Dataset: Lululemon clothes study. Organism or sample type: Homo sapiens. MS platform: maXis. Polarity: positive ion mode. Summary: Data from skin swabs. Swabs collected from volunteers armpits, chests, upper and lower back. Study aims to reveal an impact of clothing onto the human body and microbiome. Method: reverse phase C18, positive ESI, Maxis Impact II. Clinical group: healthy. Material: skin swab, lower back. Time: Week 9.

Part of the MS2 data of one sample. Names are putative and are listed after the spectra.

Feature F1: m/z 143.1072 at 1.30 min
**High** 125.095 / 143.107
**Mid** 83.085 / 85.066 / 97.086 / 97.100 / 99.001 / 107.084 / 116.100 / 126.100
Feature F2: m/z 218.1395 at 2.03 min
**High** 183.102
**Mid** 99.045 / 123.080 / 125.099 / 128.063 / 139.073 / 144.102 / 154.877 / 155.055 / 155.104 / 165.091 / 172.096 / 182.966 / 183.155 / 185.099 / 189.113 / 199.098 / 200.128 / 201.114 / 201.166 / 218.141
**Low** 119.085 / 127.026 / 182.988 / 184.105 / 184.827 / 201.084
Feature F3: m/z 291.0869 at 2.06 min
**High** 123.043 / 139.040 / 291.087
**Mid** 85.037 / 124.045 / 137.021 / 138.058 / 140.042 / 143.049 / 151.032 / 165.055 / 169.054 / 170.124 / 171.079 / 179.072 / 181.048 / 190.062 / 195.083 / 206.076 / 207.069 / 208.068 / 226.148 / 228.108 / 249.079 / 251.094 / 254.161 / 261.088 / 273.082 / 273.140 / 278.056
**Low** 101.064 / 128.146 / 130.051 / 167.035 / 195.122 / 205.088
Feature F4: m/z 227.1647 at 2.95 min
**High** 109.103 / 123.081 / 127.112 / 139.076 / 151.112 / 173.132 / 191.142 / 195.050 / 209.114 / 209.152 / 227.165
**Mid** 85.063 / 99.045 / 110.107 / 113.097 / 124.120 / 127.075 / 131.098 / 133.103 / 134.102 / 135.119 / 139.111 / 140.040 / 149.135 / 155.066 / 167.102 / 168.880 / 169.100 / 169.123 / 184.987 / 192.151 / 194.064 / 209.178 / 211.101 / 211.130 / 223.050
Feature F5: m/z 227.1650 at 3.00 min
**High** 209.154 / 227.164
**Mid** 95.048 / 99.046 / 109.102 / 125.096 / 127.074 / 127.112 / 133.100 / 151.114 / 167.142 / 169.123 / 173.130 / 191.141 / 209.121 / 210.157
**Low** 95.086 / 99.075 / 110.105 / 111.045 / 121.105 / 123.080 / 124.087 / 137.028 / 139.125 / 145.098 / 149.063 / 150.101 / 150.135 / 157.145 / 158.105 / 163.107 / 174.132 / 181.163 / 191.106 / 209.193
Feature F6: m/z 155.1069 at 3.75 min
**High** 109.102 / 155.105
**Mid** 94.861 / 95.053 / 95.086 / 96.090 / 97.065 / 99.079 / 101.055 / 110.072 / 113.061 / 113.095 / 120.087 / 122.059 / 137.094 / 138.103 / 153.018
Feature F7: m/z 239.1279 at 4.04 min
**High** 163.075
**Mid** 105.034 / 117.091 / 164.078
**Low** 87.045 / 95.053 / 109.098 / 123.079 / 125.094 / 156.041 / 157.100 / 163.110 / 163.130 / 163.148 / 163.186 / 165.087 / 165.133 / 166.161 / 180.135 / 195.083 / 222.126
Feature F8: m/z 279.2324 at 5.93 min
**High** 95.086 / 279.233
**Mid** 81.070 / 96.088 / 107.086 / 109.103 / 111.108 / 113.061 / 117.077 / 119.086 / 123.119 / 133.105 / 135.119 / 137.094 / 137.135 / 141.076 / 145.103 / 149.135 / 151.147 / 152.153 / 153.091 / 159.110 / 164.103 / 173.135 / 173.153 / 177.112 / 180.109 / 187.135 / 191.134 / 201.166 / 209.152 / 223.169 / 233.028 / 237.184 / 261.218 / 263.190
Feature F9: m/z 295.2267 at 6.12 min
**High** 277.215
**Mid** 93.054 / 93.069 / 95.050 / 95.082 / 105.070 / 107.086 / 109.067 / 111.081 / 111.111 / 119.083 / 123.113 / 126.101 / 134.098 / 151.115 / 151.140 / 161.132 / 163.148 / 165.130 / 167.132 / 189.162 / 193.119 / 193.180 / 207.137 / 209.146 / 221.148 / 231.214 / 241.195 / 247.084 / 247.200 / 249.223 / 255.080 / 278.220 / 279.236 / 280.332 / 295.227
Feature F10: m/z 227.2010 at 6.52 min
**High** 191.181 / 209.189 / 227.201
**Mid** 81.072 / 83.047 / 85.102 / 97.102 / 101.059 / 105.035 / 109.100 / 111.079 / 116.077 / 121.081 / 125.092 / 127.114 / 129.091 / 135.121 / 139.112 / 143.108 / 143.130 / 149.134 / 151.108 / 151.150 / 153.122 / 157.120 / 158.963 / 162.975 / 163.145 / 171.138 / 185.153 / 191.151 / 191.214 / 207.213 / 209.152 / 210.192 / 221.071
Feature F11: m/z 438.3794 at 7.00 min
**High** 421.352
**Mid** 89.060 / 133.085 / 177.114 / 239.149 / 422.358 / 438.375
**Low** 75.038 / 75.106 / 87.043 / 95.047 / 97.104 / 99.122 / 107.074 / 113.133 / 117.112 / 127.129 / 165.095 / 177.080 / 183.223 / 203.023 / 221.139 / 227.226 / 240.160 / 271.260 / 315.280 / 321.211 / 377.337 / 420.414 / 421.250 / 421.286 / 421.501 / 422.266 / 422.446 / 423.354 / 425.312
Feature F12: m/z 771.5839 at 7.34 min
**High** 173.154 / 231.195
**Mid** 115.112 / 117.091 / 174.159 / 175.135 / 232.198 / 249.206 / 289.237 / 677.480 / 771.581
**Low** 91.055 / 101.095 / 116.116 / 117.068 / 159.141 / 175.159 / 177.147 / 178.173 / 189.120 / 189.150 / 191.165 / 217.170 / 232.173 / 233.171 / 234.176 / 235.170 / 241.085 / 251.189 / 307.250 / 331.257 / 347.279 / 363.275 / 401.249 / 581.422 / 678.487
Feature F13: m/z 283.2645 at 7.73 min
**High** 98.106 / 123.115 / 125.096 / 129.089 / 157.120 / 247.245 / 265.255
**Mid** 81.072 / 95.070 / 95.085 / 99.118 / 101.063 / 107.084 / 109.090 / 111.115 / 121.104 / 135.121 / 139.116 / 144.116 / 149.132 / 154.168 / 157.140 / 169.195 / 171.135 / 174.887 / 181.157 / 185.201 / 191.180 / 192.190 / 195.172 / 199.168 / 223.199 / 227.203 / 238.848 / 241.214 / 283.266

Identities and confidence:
F1 (143.1072): Likely formula C8H14O2 ([M+H]+, ion C8H15O2+). Likely class: Lactones.
Ranked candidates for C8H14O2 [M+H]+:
CCCC1CCCC(=O)O1, p=24%
gamma-Octanolactone, CCCCC1CCC(=O)O1, p=12%
none of these, p=64%
Annotated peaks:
m/z 143.107 precursor
m/z 125.095 C8H13O+ loss of H2O
m/z 97.100 C7H13+ loss of CH2O2
m/z 85.066 C5H9O+ loss of C3H6O
m/z 83.085 C6H11+ loss of C2H4O2
F2 (218.1395): Ion formula C10H20NO4+; adduct and structure open.
Annotated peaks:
m/z 218.141 precursor
m/z 201.114 C10H17O4+ loss of NH3
m/z 200.128 C10H18NO3+ loss of H2O
m/z 189.113 C9H17O4+ loss of CH3N
m/z 183.102 C10H15O3+ loss of H2O + NH3
m/z 172.096 C8H14NO3+ loss of C2H6O
m/z 165.091 C10H13O2+ loss of 2 H2O + NH3
m/z 144.102 C7H14NO2+ loss of C3H6O2
m/z 123.080 C8H11O+ loss of C2H9NO3
m/z 119.085 C9H11+ loss of CH9NO4
m/z 99.045 C5H7O2+ loss of C5H13NO2
F3 (291.0869): Ion formula C15H15O6+; adduct and structure open. Likely class: Flavonoids.
Ranked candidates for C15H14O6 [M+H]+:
epicatechin, Oc1cc(O)c2c(c1)OC(c1ccc(O)c(O)c1)C(O)C2, p=24%
3`,4,4`,5,7-Pentahydroxyflavan, Oc1cc(O)c2c(c1)OC(c1ccc(O)c(O)c1)CC2O, p=5%
Robinetinidol, Oc1ccc2c(c1)OC(c1cc(O)c(O)c(O)c1)C(O)C2, p=4%
2-(2,3-dihydroxyphenyl)-3,4-dihydro-2H-chromene-3,5,7-triol, Oc1cc(O)c2c(c1)OC(c1cccc(O)c1O)C(O)C2, p=3%
none of these, p=64%
Annotated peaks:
m/z 291.087 precursor
m/z 249.079 C13H13O5+ loss of C2H2O
m/z 205.088 C12H13O3+ loss of C3H2O3
m/z 181.048 C9H9O4+ loss of C6H6O2
m/z 179.072 C10H11O3+ loss of C5H4O3
m/z 171.079 C12H11O+ loss of C3H4O5
m/z 167.035 C8H7O4+ loss of C7H8O2
m/z 165.055 C9H9O3+ loss of C6H6O3
m/z 143.049 C10H7O+ loss of C5H8O5
m/z 139.040 C7H7O3+ loss of C8H8O3
m/z 123.043 C7H7O2+ loss of C8H8O4
F4 (227.1647): Ion formula C13H23O3+; adduct and structure open.
Ranked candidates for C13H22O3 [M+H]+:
6,6-dimethyl-2,5,10-undecanetrione, CC(=O)CCCC(C)(C)C(=O)CCC(C)=O, p=10%
CC1CC2(C)OC(C)(C1)C1OC(C)(C)OC12, p=3%
none of these, p=87%
Annotated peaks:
m/z 227.165 precursor
m/z 209.152 C13H21O2+ loss of H2O
m/z 191.142 C13H19O+ loss of 2 H2O
m/z 173.132 C13H17+ loss of 3 H2O
m/z 169.123 C10H17O2+ loss of C3H6O
m/z 151.112 C10H15O+ loss of C3H8O2
m/z 139.111 C9H15O+ loss of C4H8O2
m/z 139.076 C8H11O2+ loss of C5H12O
m/z 127.112 C8H15O+ loss of C5H8O2
m/z 127.075 C7H11O2+ loss of C6H12O
m/z 123.081 C8H11O+ loss of C5H12O2
m/z 113.097 C7H13O+ loss of C6H10O2
m/z 109.103 C8H13+ loss of C5H10O3
m/z 99.045 C5H7O2+ loss of C8H16O
m/z 85.063 C5H9O+ loss of C8H14O2
F5 (227.1650): Ion formula probably C13H23O3+.
Annotated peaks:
m/z 227.164 precursor
m/z 209.154 C13H21O2+ loss of H2O
m/z 169.123 C10H17O2+ loss of C3H6O
m/z 167.142 C11H19O+ loss of C2H4O2
m/z 133.100 C10H13+ loss of C3H10O3
m/z 127.112 C8H15O+ loss of C5H8O2
m/z 127.074 C7H11O2+ loss of C6H12O
m/z 125.096 C8H13O+ loss of C5H10O2
m/z 123.080 C8H11O+ loss of C5H12O2
m/z 111.045 C6H7O2+ loss of C7H16O
m/z 109.102 C8H13+ loss of C5H10O3
m/z 99.046 C5H7O2+ loss of C8H16O
m/z 95.086 C7H11+ loss of C6H12O3
m/z 95.048 C6H7O+ loss of C7H16O2
F6 (155.1069): Ion formula C9H15O2+; adduct and structure open.
Ranked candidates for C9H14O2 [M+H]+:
5-pentyl-3H-furan-2-one, CCCCCC1=CCC(=O)O1, p=11%
4-butyl-2,3-dihydropyran-6-one, CCCCC1=CC(=O)OCC1, p=8%
5-methyl-5-prop-1-enyloxan-2-one, CC=CC1(C)CCC(=O)OC1, p=4%
none of these, p=77%
Annotated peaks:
m/z 155.105 precursor
m/z 113.095 C7H13O+ loss of C2H2O
m/z 113.061 C6H9O2+ loss of C3H6
m/z 109.102 C8H13+ loss of CH2O2
m/z 99.079 C6H11O+ loss of C3H4O
m/z 97.065 C6H9O+ loss of C3H6O
m/z 95.086 C7H11+ loss of C2H4O2
F7 (239.1279): Likely formula C13H18O4 ([M+H]+, ion C13H19O4+). Likely class: Benzene and substituted derivatives.
Ranked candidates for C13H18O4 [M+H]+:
1-(2-hydroxypropoxy)propan-2-yl benzoate, CC(O)COCC(C)OC(=O)c1ccccc1, p=30%
3-(3-hydroxypropoxy)propyl benzoate, O=C(OCCCOCCCO)c1ccccc1, p=12%
2-(2-hydroxypropoxy)propyl benzoate, CC(O)COC(C)COC(=O)c1ccccc1, p=6%
1-(1-hydroxypropan-2-yloxy)propan-2-yl benzoate, CC(CO)OCC(C)OC(=O)c1ccccc1, p=6%
2-(1-hydroxypropan-2-yloxy)propyl benzoate, CC(CO)OC(C)COC(=O)c1ccccc1, p=3%
none of these, p=43%
Annotated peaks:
m/z 163.075 C10H11O2+ loss of C3H8O2
m/z 157.100 C12H13+ loss of CH6O4
m/z 117.091 C6H13O2+ loss of C7H6O2
m/z 105.034 C7H5O+ loss of C6H14O3
m/z 87.045 C4H7O2+ loss of C9H12O2
F8 (279.2324): Ion formula C18H31O2+; adduct and structure open.
Annotated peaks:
m/z 279.233 precursor
m/z 237.184 C15H25O2+ loss of C3H6
m/z 223.169 C14H23O2+ loss of C4H8
m/z 209.152 C13H21O2+ loss of C5H10
m/z 201.166 C15H21+ loss of C3H10O2
m/z 173.153 C10H21O2+ loss of C8H10
m/z 153.091 C9H13O2+ loss of C9H18
m/z 151.147 C11H19+ loss of C7H12O2
m/z 145.103 C11H13+ loss of C7H18O2
m/z 135.119 C10H15+ loss of C8H16O2
m/z 123.119 C9H15+ loss of C9H16O2
m/z 119.086 C9H11+ loss of C9H20O2
m/z 113.061 C6H9O2+ loss of C12H22
m/z 109.103 C8H13+ loss of C10H18O2
m/z 107.086 C8H11+ loss of C10H20O2
m/z 95.086 C7H11+ loss of C11H20O2
m/z 81.070 C6H9+ loss of C12H22O2
F9 (295.2267): Ion formula C18H31O3+; adduct and structure open.
Annotated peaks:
m/z 295.227 precursor
m/z 277.215 C18H29O2+ loss of H2O
m/z 249.223 C17H29O+ loss of CH2O2
m/z 241.195 C18H25+ loss of 3 H2O
m/z 231.214 C17H27+ loss of CH2O2 + H2O
m/z 207.137 C13H19O2+ loss of C5H12O
m/z 189.162 C14H21+ loss of C4H10O3
m/z 163.148 C12H19+ loss of C6H12O3
m/z 161.132 C12H17+ loss of C6H14O3
m/z 111.081 C7H11O+ loss of C11H20O2
m/z 107.086 C8H11+ loss of C10H20O3
m/z 105.070 C8H9+ loss of C10H22O3
m/z 95.050 C6H7O+
m/z 93.069 C7H9+
m/z 93.054 C3H9O3+
F10 (227.2010): Ion formula C14H27O2+; adduct and structure open.
Ranked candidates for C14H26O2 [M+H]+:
gamma-Tetradecalactone, CCCCCCCCCCC1CCC(=O)O1, p=19%
delta-Tetradecalactone, CCCCCCCCCC1CCCC(=O)O1, p=12%
5-(5-methylnonyl)oxolan-2-one, CCCCC(C)CCCCC1CCC(=O)O1, p=4%
none of these, p=65%
Annotated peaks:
m/z 227.201 precursor
m/z 209.189 C14H25O+ loss of H2O
m/z 191.181 C14H23+ loss of 2 H2O
m/z 185.153 C11H21O2+ loss of C3H6
m/z 171.138 C10H19O2+ loss of C4H8
m/z 151.150 C11H19+ loss of C3H8O2
m/z 149.134 C11H17+ loss of C3H10O2
m/z 143.108 C8H15O2+ loss of C6H12
m/z 139.112 C9H15O+ loss of C5H12O
m/z 129.091 C7H13O2+ loss of C7H14
m/z 127.114 C8H15O+ loss of C6H12O
m/z 111.079 C7H11O+ loss of C7H16O
m/z 109.100 C8H13+ loss of C6H14O2
m/z 101.059 C5H9O2+ loss of C9H18
m/z 97.102 C7H13+ loss of C7H14O2
m/z 85.102 C6H13+ loss of C8H14O2
m/z 83.047 C5H7O+ loss of C9H20O
m/z 81.072 C6H9+ loss of C8H18O2
F11 (438.3794): Likely formula C23H48O6 ([M+NH4]+, ion C23H52NO6+). Likely class: Organooxygen compounds.
Ranked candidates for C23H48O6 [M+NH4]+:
2-[2-[2-[2-(2-tridecoxyethoxy)ethoxy]ethoxy]ethoxy]ethanol, CCCCCCCCCCCCCOCCOCCOCCOCCOCCO, p=37%
CCCCCCCCCCC(C)COCCOCCOCCOCCOCCO (in silico), p=3%
none of these, p=60%
Annotated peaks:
m/z 438.375 precursor
m/z 421.352 C23H49O6+ loss of NH3
m/z 239.149 C10H23O6+ loss of C13H29N
m/z 87.043 C4H7O2+
F12 (771.5839): Likely formula C40H82O13 ([M+H]+, ion C40H83O13+). Likely class: Organooxygen compounds.
Ranked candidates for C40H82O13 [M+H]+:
CCCCOC(C)COC(C)COC(C)COC(C)COC(C)COC(C)COC(C)COC(C)COC(C)COC(C)COC(C)COC(C)CO, p=14%
CCCCOCC(C)OCC(C)OCC(C)OCC(C)OCC(C)OCC(C)OCC(C)OCC(C)OCC(C)OCC(C)OCC(C)OCC(C)O, p=13%
none of these, p=73%
Annotated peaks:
m/z 771.581 precursor
m/z 347.279 C19H39O5+
m/z 307.250 C16H35O5+
m/z 289.237 C16H33O4+
m/z 249.206 C13H29O4+
m/z 231.195 C13H27O3+
m/z 191.165 C10H23O3+
m/z 189.150 C10H21O3+
m/z 177.147 C9H21O3+
m/z 173.154 C10H21O2+
m/z 117.091 C6H13O2+
m/z 115.112 C7H15O+
m/z 101.095 C6H13O+
F13 (283.2645): Ion formula C18H35O2+; adduct and structure open.
Annotated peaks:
m/z 283.266 precursor
m/z 265.255 C18H33O+ loss of H2O
m/z 247.245 C18H31+ loss of 2 H2O
m/z 241.214 C15H29O2+ loss of C3H6
m/z 227.203 C14H27O2+ loss of C4H8
m/z 199.168 C12H23O2+ loss of C6H12
m/z 169.195 C12H25+ loss of C6H10O2
m/z 149.132 C11H17+ loss of C7H18O2
m/z 129.089 C7H13O2+ loss of C11H22
m/z 125.096 C8H13O+ loss of C10H22O
m/z 123.115 C9H15+ loss of C9H20O2
m/z 107.084 C8H11+ loss of C10H24O2
m/z 99.118 C7H15+ loss of C11H20O2
m/z 95.085 C7H11+ loss of C11H24O2
